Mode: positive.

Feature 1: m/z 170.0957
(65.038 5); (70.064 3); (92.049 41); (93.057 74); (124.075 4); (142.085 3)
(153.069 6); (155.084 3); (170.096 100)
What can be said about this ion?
Fragments: 153.069 C12H9+, 92.049 C6H6N+, 65.038 C5H5+. Composition C12H12N+; not identified further. Likely class: Benzene and substituted derivatives. Retention time: 837 s.

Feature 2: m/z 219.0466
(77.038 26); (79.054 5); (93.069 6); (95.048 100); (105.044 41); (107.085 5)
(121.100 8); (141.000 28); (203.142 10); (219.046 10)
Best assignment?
Fragment formulas: 141.000 C6H5O2S+, 95.048 C6H7O+. C12H10O2S, seen as [M+H]+; assigned to Diphenylsulfone, O=S(=O)(c1ccccc1)c1ccccc1. Likely class: Benzene and substituted derivatives. Retention time: 829 s.
Ranked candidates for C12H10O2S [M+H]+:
- Diphenylsulfone, O=S(=O)(c1ccccc1)c1ccccc1: 0.94
- something else: 0.06

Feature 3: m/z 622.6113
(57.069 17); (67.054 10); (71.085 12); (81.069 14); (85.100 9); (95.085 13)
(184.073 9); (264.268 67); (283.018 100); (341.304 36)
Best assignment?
Peaks explained: 264.268 C18H34N+, 95.085 C7H11+, 81.069 C6H9+, 57.069 C4H9+. Level 3: Cer 18:1;O2/22:0 | C40H79NO3 | [M+H]+. Retention time: 839 s.

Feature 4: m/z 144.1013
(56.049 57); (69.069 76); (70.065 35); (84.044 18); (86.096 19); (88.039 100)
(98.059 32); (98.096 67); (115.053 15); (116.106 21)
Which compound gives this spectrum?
Main product ions: 88.039 C3H6NO2+, 69.069 C5H9+. Composition C7H14NO2+; not identified further. Retention time: 840 s.

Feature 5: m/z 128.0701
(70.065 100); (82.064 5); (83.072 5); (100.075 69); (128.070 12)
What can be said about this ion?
Composition C6H10NO2+; not identified further. Retention time: 828 s.
Ranked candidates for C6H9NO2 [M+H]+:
- 5,6,7,7a-tetrahydro-3H-pyrrolo[1,2-c][1,3]oxazol-1-one, O=C1OCN2CCCC12: 0.21
- something else: 0.79

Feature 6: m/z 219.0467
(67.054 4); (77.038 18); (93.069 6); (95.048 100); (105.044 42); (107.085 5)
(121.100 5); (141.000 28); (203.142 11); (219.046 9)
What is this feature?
Fragments: 141.000 C6H5O2S+, 95.048 C6H7O+, 77.038 C6H5+, 67.054 C5H7+. C12H10O2S, seen as [M+H]+; assigned to Diphenylsulfone, O=S(=O)(c1ccccc1)c1ccccc1. Likely class: Benzene and substituted derivatives. Retention time: 840 s.
Ranked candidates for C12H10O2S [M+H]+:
- Diphenylsulfone, O=S(=O)(c1ccccc1)c1ccccc1: 0.94
- something else: 0.06

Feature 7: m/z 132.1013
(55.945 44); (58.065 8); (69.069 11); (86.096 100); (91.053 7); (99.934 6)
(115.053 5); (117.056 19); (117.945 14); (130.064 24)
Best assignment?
Fragments: 86.096 C5H12N+, 69.069 C5H9+, 58.065 C3H8N+. Ion C6H14NO2+, likely [M+H]+ of C6H13NO2; structure open. Likely class: Carboxylic acids and derivatives. Retention time: 834 s.
Ranked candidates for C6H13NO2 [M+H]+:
- Isoleucine, CCC(C)C(N)C(=O)O: 0.21
- Leucine, CC(C)CC(N)C(=O)O: 0.10
- Norleucine, CCCCC(N)C(=O)O: 0.09
- something else: 0.60

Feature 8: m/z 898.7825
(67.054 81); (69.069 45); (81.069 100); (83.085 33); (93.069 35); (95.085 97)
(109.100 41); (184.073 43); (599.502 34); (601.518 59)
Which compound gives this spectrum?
Main product ions: 95.085 C7H11+, 81.069 C6H9+, 67.054 C5H7+. Level 3: TG 54:5 | C57H100O6 | [M+NH4]+. Retention time: 826 s.

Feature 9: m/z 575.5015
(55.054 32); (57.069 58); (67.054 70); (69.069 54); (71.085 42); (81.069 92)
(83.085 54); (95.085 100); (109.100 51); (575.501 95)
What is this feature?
Assigned ions: 95.085 C7H11+, 81.069 C6H9+, 67.054 C5H7+. Ion C37H67O4+, likely [M+H-H2O]+ of C37H68O5; structure open. Likely class: Glycerolipids. Retention time: 843 s.

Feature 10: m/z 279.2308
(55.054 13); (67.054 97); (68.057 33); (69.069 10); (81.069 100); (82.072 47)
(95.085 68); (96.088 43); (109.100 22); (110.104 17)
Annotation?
Assigned ions: 109.100 C8H13+, 95.085 C7H11+, 81.069 C6H9+, 67.054 C5H7+. Composition C18H31O2+; not identified further. Likely class: Fatty Acyls. Retention time: 834 s.

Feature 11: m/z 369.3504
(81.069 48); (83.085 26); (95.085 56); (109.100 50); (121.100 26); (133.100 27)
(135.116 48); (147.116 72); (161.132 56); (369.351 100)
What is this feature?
Assigned ions: 147.116 C11H15+, 95.085 C7H11+. Composition C27H45+; not identified further. Likely class: Steroids and steroid derivatives. Retention time: 835 s.

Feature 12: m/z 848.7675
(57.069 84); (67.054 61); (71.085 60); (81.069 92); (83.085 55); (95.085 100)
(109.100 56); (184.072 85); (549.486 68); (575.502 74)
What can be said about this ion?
Main product ions: 95.085 C7H11+, 81.069 C6H9+, 67.054 C5H7+, 57.069 C4H9+. Precursor ion composition C53H102NO6+; no structure assigned. Retention time: 838 s.

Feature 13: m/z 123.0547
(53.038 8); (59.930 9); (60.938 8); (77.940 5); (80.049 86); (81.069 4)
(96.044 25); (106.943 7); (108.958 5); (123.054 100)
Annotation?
Assigned ions: 96.044 C5H6NO+, 80.049 C5H6N+, 53.038 C4H5+. C6H6N2O, seen as [M+H]+; assigned to Nicotinamide, NC(=O)c1cccnc1. Likely class: Pyridines and derivatives. Retention time: 836 s.
Ranked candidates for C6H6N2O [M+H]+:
- Nicotinamide, NC(=O)c1cccnc1: 0.97
- something else: 0.03

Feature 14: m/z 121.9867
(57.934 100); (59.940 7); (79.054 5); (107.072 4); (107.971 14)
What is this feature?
No annotation. Retention time: 826 s.

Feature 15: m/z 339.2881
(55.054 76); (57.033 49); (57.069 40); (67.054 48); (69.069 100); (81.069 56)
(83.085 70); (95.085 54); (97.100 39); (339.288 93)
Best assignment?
Main product ions: 69.069 C5H9+, 55.054 C4H7+. Composition C21H39O3+; not identified further. Likely class: Glycerolipids. Retention time: 828 s.

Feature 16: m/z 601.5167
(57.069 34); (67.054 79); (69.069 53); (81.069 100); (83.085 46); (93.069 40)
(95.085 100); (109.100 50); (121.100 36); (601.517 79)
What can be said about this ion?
Main product ions: 109.100 C8H13+, 95.085 C7H11+, 83.085 C6H11+, 81.069 C6H9+, 69.069 C5H9+, 67.054 C5H7+. Composition C39H69O4+; not identified further. Likely class: Glycerolipids. Retention time: 830 s.

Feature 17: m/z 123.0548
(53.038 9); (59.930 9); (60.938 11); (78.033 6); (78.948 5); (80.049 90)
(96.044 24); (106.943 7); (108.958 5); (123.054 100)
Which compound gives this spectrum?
Fragments: 96.044 C5H6NO+, 80.049 C5H6N+, 53.038 C4H5+. C6H6N2O, seen as [M+H]+; assigned to Nicotinamide, NC(=O)c1cccnc1. Likely class: Pyridines and derivatives. Retention time: 825 s.
Ranked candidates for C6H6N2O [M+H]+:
- Nicotinamide, NC(=O)c1cccnc1: 0.97
- something else: 0.03

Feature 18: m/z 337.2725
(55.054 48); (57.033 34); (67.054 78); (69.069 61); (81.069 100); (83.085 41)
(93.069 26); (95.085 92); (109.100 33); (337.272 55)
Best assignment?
Fragments: 95.085 C7H11+, 81.069 C6H9+, 69.069 C5H9+, 67.054 C5H7+. Composition C21H37O3+; not identified further. Possibly formed in the source. Retention time: 827 s.

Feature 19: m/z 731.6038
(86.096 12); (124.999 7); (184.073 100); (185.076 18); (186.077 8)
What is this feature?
Peaks explained: 184.073 C5H15NO4P+, 86.096 C5H12N+. Lipid: SM 36:1;O2 (C41H83N2O6P, [M+H]+). Only the total of carbons and double bonds is known. Retention time: 841 s.

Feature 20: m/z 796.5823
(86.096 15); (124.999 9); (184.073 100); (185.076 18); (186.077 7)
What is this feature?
Fragment formulas: 184.073 C5H15NO4P+, 124.999 C2H6O4P+, 86.096 C5H12N+. Composition C45H83NO8P+; not identified further. Likely class: Glycerophospholipids. Retention time: 838 s.

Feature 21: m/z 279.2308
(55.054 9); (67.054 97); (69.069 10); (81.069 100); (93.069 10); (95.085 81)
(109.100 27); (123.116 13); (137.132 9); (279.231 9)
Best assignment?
Fragment formulas: 81.069 C6H9+, 67.054 C5H7+. Composition C18H31O2+; not identified further. Likely class: Fatty Acyls. Retention time: 834 s.

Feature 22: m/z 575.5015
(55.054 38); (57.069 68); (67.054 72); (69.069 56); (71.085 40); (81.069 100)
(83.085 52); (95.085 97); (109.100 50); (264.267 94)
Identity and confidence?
Peaks explained: 95.085 C7H11+, 83.085 C6H11+, 81.069 C6H9+, 69.069 C5H9+, 67.054 C5H7+, 57.069 C4H9+. Ion C37H67O4+, likely [M+H-H2O]+ of C37H68O5; structure open. Likely class: Glycerolipids. Retention time: 843 s.

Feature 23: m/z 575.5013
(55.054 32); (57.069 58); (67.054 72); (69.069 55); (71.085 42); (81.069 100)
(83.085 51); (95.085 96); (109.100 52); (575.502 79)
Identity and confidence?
Assigned ions: 95.085 C7H11+, 81.069 C6H9+, 67.054 C5H7+. Ion C37H67O4+, likely [M+H-H2O]+ of C37H68O5; structure open. Likely class: Glycerolipids. Retention time: 831 s.

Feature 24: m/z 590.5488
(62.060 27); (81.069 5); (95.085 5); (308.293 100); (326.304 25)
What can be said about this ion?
Fragments: 326.304 C20H40NO2+, 308.293 C20H38NO+, 95.085 C7H11+, 62.060 C2H8NO+. Composition C38H72NO3+; not identified further. Retention time: 827 s.

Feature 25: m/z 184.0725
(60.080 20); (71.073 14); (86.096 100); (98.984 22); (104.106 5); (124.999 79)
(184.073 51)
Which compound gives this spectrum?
Main product ions: 124.999 C2H6O4P+, 86.096 C5H12N+. Composition C5H15NO4P+; not identified further. Possibly formed in the source. Possibly an in-source product of scan 19. Retention time: 842 s.

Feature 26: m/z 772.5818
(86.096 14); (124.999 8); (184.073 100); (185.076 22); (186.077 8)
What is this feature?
Composition C43H83NO8P+; not identified further. Likely class: Glycerophospholipids. Retention time: 836 s.

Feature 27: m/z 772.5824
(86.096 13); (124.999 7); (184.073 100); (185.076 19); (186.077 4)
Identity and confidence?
Fragments: 184.073 C5H15NO4P+, 86.096 C5H12N+. Composition C43H83NO8P+; not identified further. Likely class: Glycerophospholipids. Retention time: 825 s.

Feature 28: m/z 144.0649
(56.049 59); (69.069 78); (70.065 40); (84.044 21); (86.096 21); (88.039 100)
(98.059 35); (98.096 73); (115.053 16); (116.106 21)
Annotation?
Fragment formulas: 98.059 C5H8NO+, 88.039 C3H6NO2+, 84.044 C4H6NO+, 70.065 C4H8N+, 69.069 C5H9+, 56.049 C3H6N+. Composition C6H10NO3+; not identified further. Retention time: 834 s.

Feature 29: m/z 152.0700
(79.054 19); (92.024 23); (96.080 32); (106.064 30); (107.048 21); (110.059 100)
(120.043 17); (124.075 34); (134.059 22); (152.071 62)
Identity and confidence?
No confident match or formula. Retention time: 839 s.

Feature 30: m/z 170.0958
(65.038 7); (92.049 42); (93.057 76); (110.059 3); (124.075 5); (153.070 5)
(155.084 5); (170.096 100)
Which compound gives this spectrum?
Peaks explained: 153.070 C12H9+, 92.049 C6H6N+, 65.038 C5H5+. Composition C12H12N+; not identified further. Likely class: Benzene and substituted derivatives. Retention time: 825 s.

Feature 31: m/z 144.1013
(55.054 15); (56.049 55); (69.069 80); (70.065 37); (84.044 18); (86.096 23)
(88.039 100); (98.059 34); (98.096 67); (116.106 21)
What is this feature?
Main product ions: 98.096 C6H12N+, 98.059 C5H8NO+, 88.039 C3H6NO2+, 70.065 C4H8N+, 69.069 C5H9+, 56.049 C3H6N+. Composition C7H14NO2+; not identified further. Retention time: 829 s.

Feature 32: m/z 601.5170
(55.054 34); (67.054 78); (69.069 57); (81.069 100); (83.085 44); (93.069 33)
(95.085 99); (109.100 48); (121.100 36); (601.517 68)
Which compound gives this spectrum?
Peaks explained: 95.085 C7H11+, 81.069 C6H9+, 69.069 C5H9+, 67.054 C5H7+. Ion C39H69O4+, likely [M+H-H2O]+ of C39H70O5; structure open. Likely class: Glycerolipids. Retention time: 843 s.

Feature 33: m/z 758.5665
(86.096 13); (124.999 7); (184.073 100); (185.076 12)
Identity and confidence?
Peaks explained: 184.073 C5H15NO4P+, 124.999 C2H6O4P+, 86.096 C5H12N+. Level 3: PC 34:2 | C42H80NO8P | [M+H]+. Retention time: 830 s.

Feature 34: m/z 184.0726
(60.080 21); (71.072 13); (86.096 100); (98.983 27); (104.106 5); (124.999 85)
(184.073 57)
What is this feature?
Assigned ions: 124.999 C2H6O4P+, 98.983 H4O4P+, 86.096 C5H12N+, 60.080 C3H10N+. Composition C5H15NO4P+; not identified further. Possibly formed in the source. Retention time: 831 s.

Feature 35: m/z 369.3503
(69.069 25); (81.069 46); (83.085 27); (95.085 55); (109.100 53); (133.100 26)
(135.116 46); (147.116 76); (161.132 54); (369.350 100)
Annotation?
Fragments: 161.132 C12H17+, 147.116 C11H15+, 95.085 C7H11+. Composition C27H45+; not identified further. Likely class: Steroids and steroid derivatives. Retention time: 823 s.

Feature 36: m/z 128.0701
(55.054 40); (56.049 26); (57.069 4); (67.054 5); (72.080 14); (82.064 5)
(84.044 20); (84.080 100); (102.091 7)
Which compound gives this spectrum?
Fragments: 84.080 C5H10N+, 55.054 C4H7+. Composition C6H10NO2+; not identified further. Retention time: 829 s.

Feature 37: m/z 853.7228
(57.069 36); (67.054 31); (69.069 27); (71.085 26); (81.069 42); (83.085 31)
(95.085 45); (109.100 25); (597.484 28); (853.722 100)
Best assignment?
Main product ions: 95.085 C7H11+, 83.085 C6H11+, 81.069 C6H9+, 57.069 C4H9+. Ion C53H98NaO6+, likely [M+Na]+ of C53H98O6; structure open. Likely class: Glycerolipids. Retention time: 838 s.

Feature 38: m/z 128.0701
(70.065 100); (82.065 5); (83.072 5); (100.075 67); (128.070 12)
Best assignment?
Composition C6H10NO2+; not identified further. Retention time: 840 s.
Ranked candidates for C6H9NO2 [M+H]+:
- 5,6,7,7a-tetrahydro-3H-pyrrolo[1,2-c][1,3]oxazol-1-one, O=C1OCN2CCCC12: 0.21
- something else: 0.79

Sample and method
Instrument: Orbitrap Fusion Lumos
Run type: blank
Method: C18 HSS T3, positive mode
Dataset: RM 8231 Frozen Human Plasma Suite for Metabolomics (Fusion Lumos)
